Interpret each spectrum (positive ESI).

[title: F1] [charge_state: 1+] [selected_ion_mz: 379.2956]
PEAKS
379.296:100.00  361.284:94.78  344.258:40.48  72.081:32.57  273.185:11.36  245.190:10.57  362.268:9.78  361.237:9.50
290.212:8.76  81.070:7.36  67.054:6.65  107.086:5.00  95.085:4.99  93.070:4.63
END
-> Fragment formulas: 361.284 C22H37N2O2+, 344.258 C22H34NO2+. Likely formula C22H38N2O3 ([M+H]+, ion C22H39N2O3+). tR 791 s.

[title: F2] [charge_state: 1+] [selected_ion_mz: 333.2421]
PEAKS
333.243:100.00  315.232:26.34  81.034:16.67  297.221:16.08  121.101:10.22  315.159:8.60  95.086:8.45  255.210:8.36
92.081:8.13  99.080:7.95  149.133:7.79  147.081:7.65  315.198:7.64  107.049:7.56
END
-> Main product ions: 315.232 C21H31O2+, 297.221 C21H29O+, 255.210 C19H27+, 121.101 C9H13+, 95.086 C7H11+, 81.034 C5H5O+. Ion formula C21H33O3+; adduct and structure open. tR 792 s.

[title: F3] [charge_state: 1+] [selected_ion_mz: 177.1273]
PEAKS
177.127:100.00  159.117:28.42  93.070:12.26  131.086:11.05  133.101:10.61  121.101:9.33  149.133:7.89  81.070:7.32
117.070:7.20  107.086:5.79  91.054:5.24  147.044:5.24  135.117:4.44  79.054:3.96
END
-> Assigned ions: 159.117 C12H15+, 133.101 C10H13+, 131.086 C10H11+, 93.070 C7H9+. Ion formula C12H17O+; adduct and structure open. tR 794 s.

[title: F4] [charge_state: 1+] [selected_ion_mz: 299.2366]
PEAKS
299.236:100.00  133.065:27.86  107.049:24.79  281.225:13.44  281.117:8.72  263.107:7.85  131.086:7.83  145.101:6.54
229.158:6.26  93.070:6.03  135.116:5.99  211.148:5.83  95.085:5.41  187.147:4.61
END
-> Ion formula C21H31O+; adduct and structure open. tR 794 s.

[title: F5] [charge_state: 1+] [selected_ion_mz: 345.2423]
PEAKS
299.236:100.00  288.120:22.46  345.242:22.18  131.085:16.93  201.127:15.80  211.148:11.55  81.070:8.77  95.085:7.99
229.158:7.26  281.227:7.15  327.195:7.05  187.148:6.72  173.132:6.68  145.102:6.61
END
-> Fragment formulas: 299.236 C21H31O+, 211.148 C16H19+, 201.127 C14H17O+, 131.085 C10H11+, 95.085 C7H11+, 81.070 C6H9+. Ion formula C22H33O3+; adduct and structure open. tR 796 s.

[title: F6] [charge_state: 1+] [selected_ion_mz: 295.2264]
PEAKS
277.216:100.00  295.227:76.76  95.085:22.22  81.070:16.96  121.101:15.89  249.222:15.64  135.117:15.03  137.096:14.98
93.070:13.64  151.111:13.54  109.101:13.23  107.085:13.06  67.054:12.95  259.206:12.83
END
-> Fragments: 277.216 C18H29O2+, 95.085 C7H11+, 81.070 C6H9+. Ion formula C18H31O3+; adduct and structure open. tR 796 s.

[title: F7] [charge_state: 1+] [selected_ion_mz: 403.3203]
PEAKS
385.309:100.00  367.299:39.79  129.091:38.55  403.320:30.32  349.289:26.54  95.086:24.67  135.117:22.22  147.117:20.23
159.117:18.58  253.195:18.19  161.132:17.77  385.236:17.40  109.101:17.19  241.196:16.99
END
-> Peaks explained: 385.309 C26H41O2+, 367.299 C26H39O+, 349.289 C26H37+, 129.091 C7H13O2+. Ion formula C26H43O3+; adduct and structure open. Likely class: Steroids and steroid derivatives. tR 796 s.

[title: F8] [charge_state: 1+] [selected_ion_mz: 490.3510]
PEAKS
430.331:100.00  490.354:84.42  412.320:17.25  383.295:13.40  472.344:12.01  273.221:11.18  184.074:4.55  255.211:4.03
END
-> Fragments: 430.331 C27H44NO3+, 412.320 C27H42NO2+, 383.295 C26H39O2+, 273.221 C19H29O+, 255.211 C19H27+. Ion formula C29H48NO5+; adduct and structure open. Likely class: Steroids and steroid derivatives. tR 799 s.

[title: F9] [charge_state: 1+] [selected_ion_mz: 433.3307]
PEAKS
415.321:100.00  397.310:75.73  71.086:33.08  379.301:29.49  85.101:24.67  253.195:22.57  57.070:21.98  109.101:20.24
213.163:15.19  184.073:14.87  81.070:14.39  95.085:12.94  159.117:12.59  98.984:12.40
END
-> Fragment formulas: 415.321 C27H43O3+, 397.310 C27H41O2+, 85.101 C6H13+, 71.086 C5H11+. Ion formula C27H45O4+; adduct and structure open. tR 799 s.

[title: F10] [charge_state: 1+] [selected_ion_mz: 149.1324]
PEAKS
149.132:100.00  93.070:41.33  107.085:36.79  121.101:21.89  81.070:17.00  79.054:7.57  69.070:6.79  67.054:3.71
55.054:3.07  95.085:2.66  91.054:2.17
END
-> Fragments: 121.101 C9H13+, 107.085 C8H11+, 93.070 C7H9+, 81.070 C6H9+. Ion formula C11H17+; adduct and structure open. tR 799 s.

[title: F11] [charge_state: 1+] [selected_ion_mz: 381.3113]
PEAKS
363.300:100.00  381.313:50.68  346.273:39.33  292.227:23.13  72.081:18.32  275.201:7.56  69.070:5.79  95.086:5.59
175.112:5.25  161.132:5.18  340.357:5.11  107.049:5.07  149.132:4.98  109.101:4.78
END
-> Main product ions: 363.300 C22H39N2O2+, 346.273 C22H36NO2+, 292.227 C18H30NO2+, 72.081 C4H10N+. Ion formula C22H41N2O3+; adduct and structure open. tR 800 s.
Structure candidates for C22H40N2O3 [M+H]+, most likely first: CCCCCC(O)C=CC1CCC(=O)C1CCCCC(=O)NCCCCN (in silico), p=0.13; CCCCCC1(O)C(C)=C(C)C(=O)C1CCCCCC(=O)NCCCCN (in silico), p=0.05; not listed, p=0.82

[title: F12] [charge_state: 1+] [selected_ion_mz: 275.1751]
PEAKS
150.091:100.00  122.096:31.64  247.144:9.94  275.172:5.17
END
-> Main product ions: 150.091 C9H12NO+, 122.096 C8H12N+. Ion formula C16H23N2O2+; adduct and structure open. tR 802 s.

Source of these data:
Organism or sample type: Homo sapiens
Material: stool
Method: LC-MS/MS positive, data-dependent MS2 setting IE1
Treatment: omnivore diet
Extract: lyophilized
Title: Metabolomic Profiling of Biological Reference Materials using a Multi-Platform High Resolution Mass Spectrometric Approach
